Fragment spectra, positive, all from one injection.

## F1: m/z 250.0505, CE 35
160.9670	1000 = C3H6KO3S+ loss of C4H11NO
250.0512	803 = C7H17KNO4S+ precursor
128.0483	97 = C4H11KNO+ loss of C3H6O3S
209.0208	69
138.0497	66
134.0696	65
ID: Composition C7H17KNO4S+; not identified further. This ion alone may not settle the call. Estimated probability 0.96. Retention time: 1011 s.

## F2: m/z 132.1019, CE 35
86.0971	1000 = C5H12N+ loss of CH2O2
90.0556	500 = C3H8NO2+ loss of C3H6
86.0605	307 = C4H8NO+ loss of C2H6O
ID: Likely formula C6H13NO2 ([M+H]+, ion C6H14NO2+). Class: Carboxylic acids and derivatives. Estimated probability 0.97. Retention time: 1032 s.
Possible structures for C6H13NO2 [M+H]+ (probability): Leucine, CC(C)CC(N)C(=O)O 27%; Isoleucine, CCC(C)C(N)C(=O)O 6%; none of these 67%

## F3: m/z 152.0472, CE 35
152.0473	1000 = C6H11KNO+ precursor
73.0656	102 = C4H9O+ loss of C2H2KN
59.0737	81
58.0659	76 = C3H8N+ loss of C3H3KO
89.0603	66
135.1015	54
64.8933	41
97.0679	37
ID: Composition C6H11KNO+; not identified further. This ion alone may not settle the call. Estimated probability 0.94. Retention time: 1052 s.

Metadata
Species: Mus musculus
Instrument: Thermo Q Exactive Orbitrap
Treatment: 13C-glucose infusion of dam for 3 hours
Health: diabetic pregnancy (hyperglycemic)
Material: fetal brain
Genotype: Akita diabetic dam
Time: embryonic day 18
Run details: chromatography: HILIC; SeQuant ZIC-HILIC (150 x 2.1mm,5um)
Title: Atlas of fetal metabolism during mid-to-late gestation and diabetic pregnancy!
